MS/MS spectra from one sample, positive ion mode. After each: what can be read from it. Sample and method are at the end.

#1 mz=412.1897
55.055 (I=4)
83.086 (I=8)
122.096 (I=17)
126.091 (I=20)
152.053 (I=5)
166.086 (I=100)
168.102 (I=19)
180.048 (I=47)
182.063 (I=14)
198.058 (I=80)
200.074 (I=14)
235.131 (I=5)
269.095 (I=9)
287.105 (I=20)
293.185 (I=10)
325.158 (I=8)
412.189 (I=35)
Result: Peaks explained: 198.058 C9H12NO2S+, 180.048 C9H10NOS+, 166.086 C9H12NO2+. Composition C19H30N3O5S+; not identified further. Confidence 0.93. Retention 201 s.

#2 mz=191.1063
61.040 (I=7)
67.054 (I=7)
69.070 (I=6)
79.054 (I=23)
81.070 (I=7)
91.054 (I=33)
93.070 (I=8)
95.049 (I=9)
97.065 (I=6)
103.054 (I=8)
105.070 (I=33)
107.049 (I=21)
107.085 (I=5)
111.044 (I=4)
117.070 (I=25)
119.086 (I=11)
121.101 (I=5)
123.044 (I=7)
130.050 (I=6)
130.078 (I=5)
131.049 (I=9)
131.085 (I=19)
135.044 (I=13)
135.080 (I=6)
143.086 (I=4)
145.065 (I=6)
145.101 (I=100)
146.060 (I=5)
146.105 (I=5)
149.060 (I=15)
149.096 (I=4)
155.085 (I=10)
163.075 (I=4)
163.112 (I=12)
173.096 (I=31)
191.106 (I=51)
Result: Fragment formulas: 145.101 C11H13+, 105.070 C8H9+, 91.054 C7H7+. C12H14O2, [M+H]+: CCC=Cc1oc(O)c2c1CCC=C2 or an isomer (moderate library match). Retention 203 s.

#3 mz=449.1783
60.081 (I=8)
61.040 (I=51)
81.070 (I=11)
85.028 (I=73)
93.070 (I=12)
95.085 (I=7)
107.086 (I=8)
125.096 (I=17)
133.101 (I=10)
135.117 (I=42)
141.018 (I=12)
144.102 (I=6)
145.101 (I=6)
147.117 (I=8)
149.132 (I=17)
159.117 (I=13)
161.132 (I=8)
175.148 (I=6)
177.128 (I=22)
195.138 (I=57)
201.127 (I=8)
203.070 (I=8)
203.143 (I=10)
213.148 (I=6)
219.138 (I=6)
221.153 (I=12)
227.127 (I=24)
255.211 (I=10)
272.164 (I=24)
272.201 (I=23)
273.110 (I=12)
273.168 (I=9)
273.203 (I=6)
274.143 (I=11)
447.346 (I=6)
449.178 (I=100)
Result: Likely formula C21H30O9 ([M+Na]+, ion C21H30NaO9+). This ion alone may not settle the call. Confidence 0.92. Retention 205 s.

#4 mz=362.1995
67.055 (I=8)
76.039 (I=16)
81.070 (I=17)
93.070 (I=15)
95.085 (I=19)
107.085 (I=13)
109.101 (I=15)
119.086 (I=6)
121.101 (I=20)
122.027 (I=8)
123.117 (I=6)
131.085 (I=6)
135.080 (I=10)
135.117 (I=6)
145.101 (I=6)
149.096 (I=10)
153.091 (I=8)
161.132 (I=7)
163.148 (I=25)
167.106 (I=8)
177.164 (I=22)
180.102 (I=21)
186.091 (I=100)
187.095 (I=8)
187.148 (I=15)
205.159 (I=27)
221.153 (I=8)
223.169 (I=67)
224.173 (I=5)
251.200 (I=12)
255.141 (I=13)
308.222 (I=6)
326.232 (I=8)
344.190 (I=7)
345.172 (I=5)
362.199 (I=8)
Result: Assigned ions: 223.169 C14H23O2+, 205.159 C14H21O+, 186.091 C12H12NO+, 163.148 C12H19+. Likely formula C17H31NO5S ([M+H]+, ion C17H32NO5S+). Confidence 0.88. Retention 210 s.

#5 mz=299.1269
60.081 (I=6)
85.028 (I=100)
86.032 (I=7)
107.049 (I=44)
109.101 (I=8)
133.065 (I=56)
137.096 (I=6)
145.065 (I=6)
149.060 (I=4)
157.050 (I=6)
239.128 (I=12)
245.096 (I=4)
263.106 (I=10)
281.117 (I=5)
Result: Fragments: 133.065 C9H9O+, 85.028 C4H5O2+. Composition C18H19O4+; not identified further. Confidence 1.00. Retention 211 s.

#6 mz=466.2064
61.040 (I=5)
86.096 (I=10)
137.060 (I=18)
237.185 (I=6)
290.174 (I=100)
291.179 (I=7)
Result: Peaks explained: 290.174 C17H24NO3+, 137.060 C8H9O2+. Likely formula C23H31NO9 ([M+H]+, ion C23H32NO9+). Confidence 0.91. Retention 212 s.

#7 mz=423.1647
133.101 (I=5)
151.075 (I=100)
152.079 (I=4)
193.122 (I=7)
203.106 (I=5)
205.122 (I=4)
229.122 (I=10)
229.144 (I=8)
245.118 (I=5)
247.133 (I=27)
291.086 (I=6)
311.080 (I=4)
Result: Fragments: 247.133 C15H19O3+, 229.122 C15H17O2+, 151.075 C9H11O2+. Composition C21H27O9+; not identified further. Confidence 0.98. Retention 215 s.

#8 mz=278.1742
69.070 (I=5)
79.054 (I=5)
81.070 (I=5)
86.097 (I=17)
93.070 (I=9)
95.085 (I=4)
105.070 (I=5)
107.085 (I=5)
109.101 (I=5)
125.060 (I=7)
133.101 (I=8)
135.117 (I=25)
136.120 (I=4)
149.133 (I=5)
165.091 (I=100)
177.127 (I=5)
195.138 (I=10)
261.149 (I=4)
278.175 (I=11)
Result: Fragments: 165.091 C10H13O2+, 135.117 C10H15+. Tentative composition C16H24NO3+. Confidence 0.77. Retention 218 s.

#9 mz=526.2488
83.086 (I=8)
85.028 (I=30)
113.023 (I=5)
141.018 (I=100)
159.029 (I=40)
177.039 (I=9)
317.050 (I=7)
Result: Likely formula C22H36O13 ([M+NH4]+, ion C22H40NO13+). Confidence 0.95. Retention 219 s.

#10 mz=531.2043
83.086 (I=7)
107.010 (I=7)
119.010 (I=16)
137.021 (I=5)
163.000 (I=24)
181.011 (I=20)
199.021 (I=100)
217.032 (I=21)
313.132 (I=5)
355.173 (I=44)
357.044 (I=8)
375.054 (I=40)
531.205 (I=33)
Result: Fragments: 355.173 C16H28NaO7+, 199.021 C6H8NaO6+. Likely formula C22H36O13 ([M+Na]+, ion C22H36NaO13+). Confidence 0.99. Retention 220 s.

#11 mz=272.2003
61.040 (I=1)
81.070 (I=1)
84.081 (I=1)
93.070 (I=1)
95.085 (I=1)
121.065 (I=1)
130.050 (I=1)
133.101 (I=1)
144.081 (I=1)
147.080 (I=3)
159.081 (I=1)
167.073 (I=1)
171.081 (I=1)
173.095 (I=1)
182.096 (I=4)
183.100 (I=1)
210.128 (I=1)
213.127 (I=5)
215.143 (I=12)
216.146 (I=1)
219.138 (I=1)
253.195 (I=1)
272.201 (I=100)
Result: Main product ions: 215.143 C15H19O+, 213.127 C15H17O+, 210.128 C15H16N+, 159.081 C11H11O+, 147.080 C10H11O+, 84.081 C5H10N+. Composition C18H26NO+; not identified further. Confidence 1.00. Retention 221 s.

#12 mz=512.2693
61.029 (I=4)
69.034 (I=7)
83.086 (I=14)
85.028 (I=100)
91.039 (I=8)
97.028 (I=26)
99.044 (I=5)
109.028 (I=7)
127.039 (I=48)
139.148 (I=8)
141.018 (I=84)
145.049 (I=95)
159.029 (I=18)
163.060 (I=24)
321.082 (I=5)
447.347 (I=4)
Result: Main product ions: 145.049 C6H9O4+, 141.018 C6H5O4+, 127.039 C6H7O3+, 85.028 C4H5O2+. Likely formula C22H38O12 ([M+NH4]+, ion C22H42NO12+). Confidence 0.99. Retention 222 s.

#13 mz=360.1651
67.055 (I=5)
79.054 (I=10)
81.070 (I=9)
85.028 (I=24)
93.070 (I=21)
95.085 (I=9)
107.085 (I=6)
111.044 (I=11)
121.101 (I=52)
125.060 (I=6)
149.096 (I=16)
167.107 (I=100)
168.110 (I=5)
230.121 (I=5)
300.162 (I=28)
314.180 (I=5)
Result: Peaks explained: 167.107 C10H15O2+, 121.101 C9H13+, 85.028 C4H5O2+. Likely formula C16H22O8 ([M+NH4]+, ion C16H26NO8+). Confidence 0.97. Retention 222 s.

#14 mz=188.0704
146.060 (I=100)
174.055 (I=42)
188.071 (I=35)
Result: Peaks explained: 174.055 C10H8NO2+, 146.060 C9H8NO+. Composition C11H10NO2+; not identified further. Confidence 1.00. Retention 226 s.

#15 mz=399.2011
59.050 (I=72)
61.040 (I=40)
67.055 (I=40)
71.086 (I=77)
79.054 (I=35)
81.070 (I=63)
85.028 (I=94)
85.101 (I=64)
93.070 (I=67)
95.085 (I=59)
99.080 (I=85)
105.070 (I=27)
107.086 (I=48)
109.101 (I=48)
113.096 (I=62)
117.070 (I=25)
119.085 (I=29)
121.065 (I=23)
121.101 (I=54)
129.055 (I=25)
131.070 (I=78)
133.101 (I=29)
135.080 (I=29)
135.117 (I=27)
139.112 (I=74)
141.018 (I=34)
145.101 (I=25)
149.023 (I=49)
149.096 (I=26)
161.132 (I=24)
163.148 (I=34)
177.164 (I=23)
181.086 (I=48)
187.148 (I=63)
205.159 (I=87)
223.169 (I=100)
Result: Peaks explained: 223.169 C14H23O2+, 205.159 C14H21O+, 131.070 C6H11O3+, 99.080 C6H11O+, 85.028 C4H5O2+, 71.086 C5H11+. Composition C20H31O8+; not identified further. Confidence 0.93. Retention 228 s.

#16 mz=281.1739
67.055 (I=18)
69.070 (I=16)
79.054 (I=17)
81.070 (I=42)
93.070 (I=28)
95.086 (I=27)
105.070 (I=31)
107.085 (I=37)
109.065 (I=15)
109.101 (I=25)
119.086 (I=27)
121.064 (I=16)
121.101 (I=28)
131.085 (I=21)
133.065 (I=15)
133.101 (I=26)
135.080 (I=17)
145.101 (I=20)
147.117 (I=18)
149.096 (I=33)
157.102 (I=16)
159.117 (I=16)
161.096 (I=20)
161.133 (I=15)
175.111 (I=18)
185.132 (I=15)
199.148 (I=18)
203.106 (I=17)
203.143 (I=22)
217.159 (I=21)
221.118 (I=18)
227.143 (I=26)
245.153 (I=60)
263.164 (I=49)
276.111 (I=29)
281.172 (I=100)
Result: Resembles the [M+H-H2O]+ spectrum of FA 18:2;O3 (m/z 311.2217); the precursor differs by -C2H6. (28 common, 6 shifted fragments) That gives C16H25O4+. Treat the relationship as a lead only. Retention 228 s.

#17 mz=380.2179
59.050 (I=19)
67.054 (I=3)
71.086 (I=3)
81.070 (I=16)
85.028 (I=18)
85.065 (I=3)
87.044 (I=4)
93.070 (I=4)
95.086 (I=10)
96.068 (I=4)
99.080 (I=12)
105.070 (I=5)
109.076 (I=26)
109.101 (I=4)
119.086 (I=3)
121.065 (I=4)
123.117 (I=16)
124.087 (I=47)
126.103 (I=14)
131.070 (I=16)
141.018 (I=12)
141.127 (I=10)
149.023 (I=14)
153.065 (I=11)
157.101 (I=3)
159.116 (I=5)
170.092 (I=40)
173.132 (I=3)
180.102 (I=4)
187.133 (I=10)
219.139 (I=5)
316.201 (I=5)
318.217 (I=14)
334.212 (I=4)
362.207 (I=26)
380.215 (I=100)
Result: Peaks explained: 362.207 C19H28N3O4+, 170.092 C7H12N3O2+, 124.087 C6H10N3+, 109.076 C6H9N2+, 85.028 C4H5O2+, 59.050 C3H7O+. Tentative composition C19H30N3O5+. Confidence 0.59. Retention 229 s.

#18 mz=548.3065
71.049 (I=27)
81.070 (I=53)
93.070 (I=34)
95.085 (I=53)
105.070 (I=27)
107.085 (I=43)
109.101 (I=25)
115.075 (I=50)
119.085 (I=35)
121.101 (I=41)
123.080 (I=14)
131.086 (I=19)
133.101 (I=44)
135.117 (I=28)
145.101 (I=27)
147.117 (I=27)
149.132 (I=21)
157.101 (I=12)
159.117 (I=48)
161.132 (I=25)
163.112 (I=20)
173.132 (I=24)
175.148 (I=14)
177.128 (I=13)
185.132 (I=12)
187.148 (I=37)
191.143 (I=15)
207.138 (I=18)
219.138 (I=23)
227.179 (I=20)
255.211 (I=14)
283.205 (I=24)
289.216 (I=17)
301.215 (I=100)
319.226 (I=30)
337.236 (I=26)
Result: Fragment formulas: 301.215 C20H29O2+, 159.117 C12H15+, 133.101 C10H13+, 115.075 C6H11O2+, 95.085 C7H11+, 81.070 C6H9+. Likely formula C26H42O11 ([M+NH4]+, ion C26H46NO11+). Confidence 0.98. Retention 230 s.

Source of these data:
Organism or sample type: Homo sapiens
Instrument: Q Exactive
Method: C18 RP-UHPLC, positive mode, Q Exactive
Material: urine
Clinical group: type 1 diabetes, overweight
Title: IIN - Seed Urine Data
Accession: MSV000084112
